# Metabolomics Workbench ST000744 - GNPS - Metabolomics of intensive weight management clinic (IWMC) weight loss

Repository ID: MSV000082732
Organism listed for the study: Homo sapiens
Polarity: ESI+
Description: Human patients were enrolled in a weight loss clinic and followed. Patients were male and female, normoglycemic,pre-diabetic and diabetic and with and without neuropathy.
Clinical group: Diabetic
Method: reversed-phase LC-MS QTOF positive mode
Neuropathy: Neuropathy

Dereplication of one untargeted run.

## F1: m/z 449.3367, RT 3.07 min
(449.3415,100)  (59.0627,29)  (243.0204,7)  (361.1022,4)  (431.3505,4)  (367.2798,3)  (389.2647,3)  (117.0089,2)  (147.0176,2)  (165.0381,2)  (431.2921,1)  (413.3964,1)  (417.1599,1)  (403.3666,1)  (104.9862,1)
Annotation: No annotation.

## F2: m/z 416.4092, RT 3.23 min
(381.3712,100) [C25H49O2+ (H2O + NH3 lost)]  (363.3620,39) [C25H47O+ (2 H2O + NH3 lost)]  (416.4076,18) [precursor]  (345.3527,11) [C25H45+ (H9NO3 lost)]  (399.3485,7)  (227.1992,5) [C14H27O2+ (C11H27NO lost)]  (149.1334,4) [C11H17+]  (283.2654,4)  (299.2604,4)  (297.2695,4)  (181.1609,4)  (213.1821,4)  (281.2498,4)  (199.1709,3)  (191.1781,3)  (121.0974,3)  (255.2321,3)  (293.2794,3)  (85.1004,3)  (219.2098,3)  (71.0863,3)  (223.2015,3)  (251.2377,3)  (139.1123,3)  (209.1909,3)  (205.1960,3)  (247.2443,2)  (269.2414,2)
Annotation: Ion C25H54NO3+, likely [M+NH4]+ of C25H50O3; structure open. Confidence 0.95.
Possible structures for C25H50O3 [M+NH4]+ (probability): 17-hydroxypentacosanoic acid, CCCCCCCCC(O)CCCCCCCCCCCCCCCC(=O)O: 7%; 13-hydroxypentacosanoic acid, CCCCCCCCCCCCC(O)CCCCCCCCCCCC(=O)O (in silico): 7%; 16-hydroxypentacosanoic acid, CCCCCCCCCC(O)CCCCCCCCCCCCCCC(=O)O: 6%; 18-hydroxypentacosanoic acid, CCCCCCCC(O)CCCCCCCCCCCCCCCCC(=O)O: 5%; 15-Hydroxy-pentacosanoic acid, CCCCCCCCCCC(O)CCCCCCCCCCCCCC(=O)O: 5%; other: 70%

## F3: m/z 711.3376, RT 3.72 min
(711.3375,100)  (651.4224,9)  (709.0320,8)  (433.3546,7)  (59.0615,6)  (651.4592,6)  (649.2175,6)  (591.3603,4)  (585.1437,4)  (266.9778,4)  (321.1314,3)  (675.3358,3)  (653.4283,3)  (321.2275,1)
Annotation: Unassigned.

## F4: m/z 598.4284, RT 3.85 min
(405.3718,100) [C27H49O2+ (C6H11NO6 lost)]  (598.4323,51) [precursor]  (545.3824,14) [C33H53O6+ (2 H2O + NH3 lost)]  (545.4926,13)  (581.5127,13)  (563.5019,12)  (581.4070,9) [C33H57O8+ (NH3 lost)]  (527.4788,6)  (429.3781,5)  (471.3826,3)  (470.3773,3)  (501.3870,3)  (447.3808,2)  (527.3698,2)
Annotation: Ion C33H60NO8+, likely [M+NH4]+ of C33H56O8; structure open. Confidence 0.93.
Possible structures for C33H56O8 [M+NH4]+ (probability): CCCCCCCCCCCCCCCCCCCCCc1cc(O)cc(OC2OC(C(=O)O)C(O)C(O)C2O)c1 (in silico): 21%; other: 79%

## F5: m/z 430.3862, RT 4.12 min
(430.3893,100) [precursor]  (297.2796,12) [C19H37O2+ (C6H15NO2 lost)]  (174.1478,11) [C9H20NO2+]  (156.1370,3) [C9H18NO+]  (395.3503,1) [C25H47O3+ (H2O + NH3 lost)]  (413.3573,1)  (59.0637,1)  (98.0963,1) [C6H12N+]  (377.3615,1)  (412.3833,1)
Annotation: Ion C25H52NO4+, likely [M+H]+ of C25H51NO4; structure open. Class: Fatty Acyls. Confidence 0.98.
Possible structures for C25H51NO4 [M+H]+ (probability): CCCCCCCCCCCCCCCC(=O)OC(C)CN(CC(C)O)CC(C)O (in silico): 17%; other: 83%

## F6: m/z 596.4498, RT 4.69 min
(596.4489,100) [precursor]  (417.3723,95) [C28H49O2+ (C6H13NO5 lost)]  (151.0759,34) [C9H11O2+]  (561.4769,12)  (543.4050,7) [C34H55O5+ (2 H2O + NH3 lost)]  (441.3763,6)  (299.2587,4) [C18H35O3+]  (579.4815,3)  (579.5096,3)  (543.4285,3)  (579.4144,3)  (180.0860,3)  (175.0725,2)  (578.4364,2)  (277.1084,2)
Annotation: Ion C34H62NO7+, likely [M+NH4]+ of C34H58O7; structure open. Class: Prenol lipids. Confidence 0.97.
Possible structures for C34H58O7 [M+NH4]+ (probability): Cc1c(OC2OC(CO)C(O)C(O)C2O)cc2c(c1C)OC(C)(CCCC(C)CCCC(C)CCCC(C)C)CC2 (in silico): 8%; Cc1c(C)c2c(c(C3OC(CO)C(O)C(O)C3O)c1O)CCC(C)(CCCC(C)CCCC(C)CCCC(C)C)O2: 5%; other: 87%

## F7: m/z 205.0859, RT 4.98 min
(149.0239,100) [C8H5O3+ (C4H8 lost)]  (205.0888,11)  (121.0302,10)  (65.0413,4)  (175.1233,4)  (93.0348,4)
Annotation: Ion formula C12H13O3+; adduct and structure open. Confidence 1.00.

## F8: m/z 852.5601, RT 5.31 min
(575.5049,100) [C37H67O4+]  (835.5331,14) [C43H80O13P+ (NH3 lost)]  (834.5958,3)  (184.0736,2)
Annotation: [M+NH4]+ of PI 34:2, C43H79O13P (rule-based lipid annotation).

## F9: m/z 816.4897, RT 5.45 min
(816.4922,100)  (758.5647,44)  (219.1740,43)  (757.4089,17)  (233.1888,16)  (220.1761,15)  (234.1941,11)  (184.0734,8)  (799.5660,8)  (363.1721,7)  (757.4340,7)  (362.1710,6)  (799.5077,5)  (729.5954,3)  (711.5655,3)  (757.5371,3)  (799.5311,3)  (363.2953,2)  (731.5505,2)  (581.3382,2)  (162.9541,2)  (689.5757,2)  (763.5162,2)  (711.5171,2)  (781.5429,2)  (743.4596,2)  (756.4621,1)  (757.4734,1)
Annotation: Not annotated.

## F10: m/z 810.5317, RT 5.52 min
(625.5197,100)  (752.5120,55)  (184.0717,15)  (569.4496,12)  (693.4496,11) [C39H66O8P+ (C5H11NO2 lost)]  (339.2930,7)  (751.4984,6)  (750.5479,5)  (792.5714,4)  (627.5023,4)  (751.4346,4)  (793.5309,3)  (621.4879,3)  (311.3093,3)  (792.6075,3)  (310.3195,2)  (669.5336,2)
Annotation: Fragments are those of a phosphatidylserine. Mass fits PS 38:5, C44H76NO10P, as [M+H]+.

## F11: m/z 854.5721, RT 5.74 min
(854.5645,100) [precursor]  (577.5207,84) [C37H69O4+]  (837.5513,15) [C43H82O13P+ (NH3 lost)]  (184.0726,7)
Annotation: phosphatidylinositol; PI 34:1; C43H81O13P; [M+NH4]+.

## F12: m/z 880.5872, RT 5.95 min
(603.5341,100) [C39H71O4+]  (880.5886,28) [precursor]  (863.5657,18) [C45H84O13P+ (NH3 lost)]
Annotation: Ion C45H87NO13P+, likely [M+NH4]+ of C45H83O13P; structure open. Class: Glycerophospholipids. Confidence 1.00.
